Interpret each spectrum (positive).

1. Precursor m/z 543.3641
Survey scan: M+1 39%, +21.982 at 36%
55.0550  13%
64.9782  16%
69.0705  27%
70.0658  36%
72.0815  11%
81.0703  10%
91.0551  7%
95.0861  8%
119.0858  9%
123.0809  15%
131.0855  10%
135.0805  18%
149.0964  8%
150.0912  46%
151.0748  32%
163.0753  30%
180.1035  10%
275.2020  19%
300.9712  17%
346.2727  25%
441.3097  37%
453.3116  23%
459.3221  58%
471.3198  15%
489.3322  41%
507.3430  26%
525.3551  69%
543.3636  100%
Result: Best ion formula, uncertain: C28H51N2O8+. (p = 0.74). RT = 406 s Energy setting: 40.
Fragment ions: 543.3636 C28H51N2O8+ (precursor) | 525.3551 C28H49N2O7+ (H2O lost) | 507.3430 C28H47N2O6+ (2 H2O lost) | 489.3322 C28H45N2O5+ (3 H2O lost) | 471.3198 C25H45NO7+• | 459.3221 C27H43N2O4+ (CH8O4 lost) | 453.3116 C28H41N2O3+ (H10O5 lost) | 441.3097 C24H43NO6+• | 275.2020 C18H27O2+ | 163.0753 C10H11O2+ | 151.0748 C9H11O2+ | 150.0912 C9H12NO+ | 149.0964 C10H13O+ | 135.0805 C9H11O+ | 131.0855 C10H11+ | 123.0809 C8H11O+ | 119.0858 C9H11+ | 95.0861 C7H11+ | 91.0551 C7H7+ | 81.0703 C6H9+ | 72.0815 C4H10N+ | 70.0658 C4H8N+ | 69.0705 C5H9+ | 55.0550 C4H7+

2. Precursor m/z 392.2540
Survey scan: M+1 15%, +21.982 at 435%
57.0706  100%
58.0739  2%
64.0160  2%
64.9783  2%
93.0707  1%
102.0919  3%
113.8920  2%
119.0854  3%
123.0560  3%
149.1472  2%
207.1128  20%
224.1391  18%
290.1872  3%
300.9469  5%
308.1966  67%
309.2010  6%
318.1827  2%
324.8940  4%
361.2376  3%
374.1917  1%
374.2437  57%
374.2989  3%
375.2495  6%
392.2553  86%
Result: C21H34N3O4+; most likely C21H33N3O4 as [M+H]+. No structure assigned. (p = 0.75). RT = 407 s Energy setting: 40.
Ranked candidates for C21H33N3O4 [M+H]+: CC(C)(C)C(=O)Nc1cc(NC(=O)C(C)(C)C)c(O)c(NC(=O)C(C)(C)C)c1 (in silico), p=0.19 | none of these, p=0.81
Fragment ions: 392.2553 C21H34N3O4+ (precursor) | 374.2437 C21H32N3O3+ (H2O lost) | 308.1966 C16H26N3O3+ (C5H8O lost) | 224.1391 C11H18N3O2+ | 207.1128 C11H15N2O2+ | 57.0706 C4H9+

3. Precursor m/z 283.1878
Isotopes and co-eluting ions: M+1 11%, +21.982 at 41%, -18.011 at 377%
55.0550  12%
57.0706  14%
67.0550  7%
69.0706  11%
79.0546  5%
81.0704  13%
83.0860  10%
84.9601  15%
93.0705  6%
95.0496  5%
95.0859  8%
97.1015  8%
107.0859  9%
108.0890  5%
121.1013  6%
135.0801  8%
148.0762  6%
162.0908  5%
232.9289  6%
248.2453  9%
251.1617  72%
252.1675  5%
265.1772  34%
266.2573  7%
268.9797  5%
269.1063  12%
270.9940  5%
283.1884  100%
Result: C14H28NaO4+; most likely C14H28O4 as [M+Na]+. No structure assigned. (p = 0.91). RT = 408 s Energy setting: 40.
Fragment ions: 283.1884 C14H28NaO4+ (precursor) | 265.1772 C14H26NaO3+ (H2O lost) | 251.1617 C13H24NaO3+ (CH4O lost) | 135.0801 C9H11O+ | 121.1013 C9H13+ | 107.0859 C8H11+ | 97.1015 C7H13+ | 95.0859 C7H11+ | 95.0496 C6H7O+ | 93.0705 C7H9+ | 83.0860 C6H11+ | 81.0704 C6H9+ | 79.0546 C6H7+ | 69.0706 C5H9+ | 67.0550 C5H7+ | 57.0706 C4H9+ | 55.0550 C4H7+

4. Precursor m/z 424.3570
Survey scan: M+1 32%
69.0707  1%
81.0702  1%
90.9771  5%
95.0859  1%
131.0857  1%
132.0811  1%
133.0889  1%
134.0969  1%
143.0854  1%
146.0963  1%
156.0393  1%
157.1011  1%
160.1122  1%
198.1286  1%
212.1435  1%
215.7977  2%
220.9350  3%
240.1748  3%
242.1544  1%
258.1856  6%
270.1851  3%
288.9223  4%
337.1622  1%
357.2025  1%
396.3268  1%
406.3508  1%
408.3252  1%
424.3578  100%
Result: Composition C29H46NO+; not identified further. This ion alone may not settle the call. (p = 0.95). RT = 409 s Energy setting: 40.
Fragment ions: 424.3578 C29H46NO+ (precursor) | 408.3252 C28H42NO+ (CH4 lost) | 396.3268 C27H42NO+ (C2H4 lost) | 270.1851 C18H24NO+ | 258.1856 C17H24NO+ | 242.1544 C16H20NO+ | 240.1748 C17H22N+ | 212.1435 C15H18N+ | 198.1286 C14H16N+ | 160.1122 C11H14N+ | 157.1011 C12H13+ | 146.0963 C10H12N+ | 143.0854 C11H11+ | 134.0969 C9H12N+ | 132.0811 C9H10N+ | 131.0857 C10H11+ | 95.0859 C7H11+ | 81.0702 C6H9+ | 69.0707 C5H9+

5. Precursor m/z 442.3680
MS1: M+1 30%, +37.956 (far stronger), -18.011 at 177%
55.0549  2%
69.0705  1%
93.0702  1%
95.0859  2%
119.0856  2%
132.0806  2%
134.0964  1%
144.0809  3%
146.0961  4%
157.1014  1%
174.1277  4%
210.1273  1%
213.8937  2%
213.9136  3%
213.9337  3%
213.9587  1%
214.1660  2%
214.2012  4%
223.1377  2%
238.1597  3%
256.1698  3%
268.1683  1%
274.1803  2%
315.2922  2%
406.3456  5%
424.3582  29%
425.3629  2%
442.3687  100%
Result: Composition C29H48NO2+; not identified further. (p = 0.98). RT = 410 s Energy setting: 40.
Fragment ions: 442.3687 C29H48NO2+ (precursor) | 424.3582 C29H46NO+ (H2O lost) | 274.1803 C17H24NO2+ | 256.1698 C17H22NO+ | 238.1597 C17H20N+ | 210.1273 C15H16N+ | 174.1277 C12H16N+ | 157.1014 C12H13+ | 146.0961 C10H12N+ | 144.0809 C10H10N+ | 134.0964 C9H12N+ | 132.0806 C9H10N+ | 119.0856 C9H11+ | 95.0859 C7H11+ | 93.0702 C7H9+ | 69.0705 C5H9+ | 55.0549 C4H7+

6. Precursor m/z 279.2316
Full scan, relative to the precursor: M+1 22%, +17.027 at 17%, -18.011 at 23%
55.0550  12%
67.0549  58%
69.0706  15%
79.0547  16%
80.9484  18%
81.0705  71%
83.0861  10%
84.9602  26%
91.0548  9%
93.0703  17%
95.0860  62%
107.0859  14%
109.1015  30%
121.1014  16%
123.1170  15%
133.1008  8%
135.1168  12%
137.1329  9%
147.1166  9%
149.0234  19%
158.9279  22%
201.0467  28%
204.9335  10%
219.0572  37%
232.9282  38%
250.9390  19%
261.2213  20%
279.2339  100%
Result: Composition C18H31O2+; not identified further. (p = 1.00). RT = 412 s Energy setting: 40.
Fragment ions: 279.2339 C18H31O2+ (precursor) | 261.2213 C18H29O+ (H2O lost) | 147.1166 C11H15+ | 137.1329 C10H17+ | 135.1168 C10H15+ | 133.1008 C10H13+ | 123.1170 C9H15+ | 121.1014 C9H13+ | 109.1015 C8H13+ | 107.0859 C8H11+ | 95.0860 C7H11+ | 93.0703 C7H9+ | 91.0548 C7H7+ | 83.0861 C6H11+ | 81.0705 C6H9+ | 79.0547 C6H7+ | 69.0706 C5H9+ | 67.0549 C5H7+ | 55.0550 C4H7+

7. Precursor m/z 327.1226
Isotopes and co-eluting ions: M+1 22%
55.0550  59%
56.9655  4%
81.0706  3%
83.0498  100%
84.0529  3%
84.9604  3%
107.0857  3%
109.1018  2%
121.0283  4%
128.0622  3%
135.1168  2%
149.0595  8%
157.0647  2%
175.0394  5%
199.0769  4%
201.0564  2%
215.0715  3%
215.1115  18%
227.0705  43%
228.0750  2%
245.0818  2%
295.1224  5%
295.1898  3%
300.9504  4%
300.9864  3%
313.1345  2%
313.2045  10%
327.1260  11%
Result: Composition C19H19O5+; not identified further. (p = 0.99). RT = 412 s Energy setting: 40.
Fragment ions: 327.1260 C19H19O5+ (precursor) | 227.0705 C14H11O3+ | 175.0394 C10H7O3+ | 149.0595 C9H9O2+ | 83.0498 C5H7O+ | 55.0550 C4H7+

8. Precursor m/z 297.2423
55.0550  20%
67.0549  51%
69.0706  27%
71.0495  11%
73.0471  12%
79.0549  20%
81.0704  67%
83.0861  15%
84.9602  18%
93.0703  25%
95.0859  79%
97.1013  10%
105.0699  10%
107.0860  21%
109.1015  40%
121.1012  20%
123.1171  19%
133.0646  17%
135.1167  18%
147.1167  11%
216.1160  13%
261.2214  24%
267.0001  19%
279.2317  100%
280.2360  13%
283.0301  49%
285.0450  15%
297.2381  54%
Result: Composition C18H33O3+; not identified further. (p = 1.00). RT = 413 s Energy setting: 40.
Fragment ions: 279.2317 C18H31O2+ (H2O lost) | 261.2214 C18H29O+ (2 H2O lost) | 147.1167 C11H15+ | 135.1167 C10H15+ | 133.0646 C9H9O+ | 123.1171 C9H15+ | 121.1012 C9H13+ | 109.1015 C8H13+ | 107.0860 C8H11+ | 105.0699 C8H9+ | 97.1013 C7H13+ | 95.0859 C7H11+ | 93.0703 C7H9+ | 83.0861 C6H11+ | 81.0704 C6H9+ | 79.0549 C6H7+ | 71.0495 C4H7O+ | 69.0706 C5H9+ | 67.0549 C5H7+ | 55.0550 C4H7+

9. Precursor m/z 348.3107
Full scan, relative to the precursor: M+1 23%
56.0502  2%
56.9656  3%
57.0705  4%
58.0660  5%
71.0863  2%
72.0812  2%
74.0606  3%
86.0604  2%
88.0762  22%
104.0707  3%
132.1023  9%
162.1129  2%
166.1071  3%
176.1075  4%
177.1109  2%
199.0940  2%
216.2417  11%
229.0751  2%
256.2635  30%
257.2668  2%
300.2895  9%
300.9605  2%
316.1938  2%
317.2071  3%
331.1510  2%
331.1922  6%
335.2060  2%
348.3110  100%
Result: Composition C19H42NO4+; not identified further. (p = 0.97). RT = 415 s Energy setting: 40.
Fragment ions: 348.3110 C19H42NO4+ (precursor) | 300.2895 C18H38NO2+ (CH4O2 lost) | 256.2635 C16H34NO+ (C3H8O3 lost) | 166.1071 C6H16NO4+ | 162.1129 C7H16NO3+ | 132.1023 C6H14NO2+ | 104.0707 C4H10NO2+ | 88.0762 C4H10NO+ | 86.0604 C4H8NO+ | 74.0606 C3H8NO+ | 72.0812 C4H10N+ | 71.0863 C5H11+ | 58.0660 C3H8N+ | 57.0705 C4H9+ | 56.0502 C3H6N+

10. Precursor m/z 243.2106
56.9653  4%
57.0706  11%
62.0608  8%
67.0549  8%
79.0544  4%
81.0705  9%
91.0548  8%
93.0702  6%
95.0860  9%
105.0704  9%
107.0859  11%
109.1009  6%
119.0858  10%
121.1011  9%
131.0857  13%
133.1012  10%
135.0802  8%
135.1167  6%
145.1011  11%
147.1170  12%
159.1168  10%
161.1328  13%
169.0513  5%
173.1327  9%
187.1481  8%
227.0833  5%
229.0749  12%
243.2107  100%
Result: Composition C18H27+; not identified further. (p = 1.00). RT = 415 s Energy setting: 40.
Fragment ions: 243.2107 C18H27+ (precursor) | 187.1481 C14H19+ (C4H8 lost) | 173.1327 C13H17+ (C5H10 lost) | 161.1328 C12H17+ (C6H10 lost) | 159.1168 C12H15+ (C6H12 lost) | 147.1170 C11H15+ (C7H12 lost) | 145.1011 C11H13+ (C7H14 lost) | 135.1167 C10H15+ | 133.1012 C10H13+ | 131.0857 C10H11+ | 121.1011 C9H13+ | 119.0858 C9H11+ | 109.1009 C8H13+ | 107.0859 C8H11+ | 105.0704 C8H9+ | 95.0860 C7H11+ | 93.0702 C7H9+ | 91.0548 C7H7+ | 81.0705 C6H9+ | 79.0544 C6H7+ | 67.0549 C5H7+ | 57.0706 C4H9+

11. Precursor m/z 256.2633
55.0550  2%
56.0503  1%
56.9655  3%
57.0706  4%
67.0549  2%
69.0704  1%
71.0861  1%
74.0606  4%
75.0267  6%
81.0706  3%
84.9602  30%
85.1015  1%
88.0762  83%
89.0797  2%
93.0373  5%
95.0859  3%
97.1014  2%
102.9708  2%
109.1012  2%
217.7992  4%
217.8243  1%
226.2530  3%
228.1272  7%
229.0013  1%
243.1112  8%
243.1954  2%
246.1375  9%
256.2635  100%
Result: Composition C16H34NO+; not identified further. (p = 0.98). RT = 417 s Energy setting: 40.
Fragment ions: 256.2635 C16H34NO+ (precursor) | 88.0762 C4H10NO+ | 74.0606 C3H8NO+ | 57.0706 C4H9+

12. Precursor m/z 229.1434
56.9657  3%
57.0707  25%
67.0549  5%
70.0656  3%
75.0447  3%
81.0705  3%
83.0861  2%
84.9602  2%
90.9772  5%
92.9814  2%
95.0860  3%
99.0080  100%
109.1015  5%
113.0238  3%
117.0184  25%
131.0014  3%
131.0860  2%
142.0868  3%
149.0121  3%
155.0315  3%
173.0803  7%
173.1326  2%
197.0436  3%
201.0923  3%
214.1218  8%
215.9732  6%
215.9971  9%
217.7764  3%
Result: C12H21O4+; most likely C12H20O4 as [M+H]+. No structure assigned. (p = 0.99). RT = 417 s Energy setting: 40.
Ranked candidates for C12H20O4 [M+H]+: Dibutyl maleate, CCCCOC(=O)C=CC(=O)OCCCC, p=0.10 | bis(2-methylpropyl) (E)-but-2-enedioate, CC(C)COC(=O)C=CC(=O)OCC(C)C, p=0.10 | bis(2-methylpropyl) 2-methylidenepropanedioate, C=C(C(=O)OCC(C)C)C(=O)OCC(C)C, p=0.04 | none of these, p=0.76
Fragment ions: 173.0803 C8H13O4+ (C4H8 lost) | 117.0184 C4H5O4+ | 109.1015 C8H13+ | 99.0080 C4H3O3+ | 67.0549 C5H7+ | 57.0707 C4H9+

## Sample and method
Species: Triticum aestivum
Mass spectrometer: Thermo Q Exactive HF-X Orbitrap
Strain: Zhoumai 22
Extract: 80% methanol
Method: positive polarity, C18
Material: grain
Sample: sample source: wheat grains; chromatography: Reversed phase; Thermo Hypersil GOLD C18 (100 x 2.1mm, 1.9um)
Dataset: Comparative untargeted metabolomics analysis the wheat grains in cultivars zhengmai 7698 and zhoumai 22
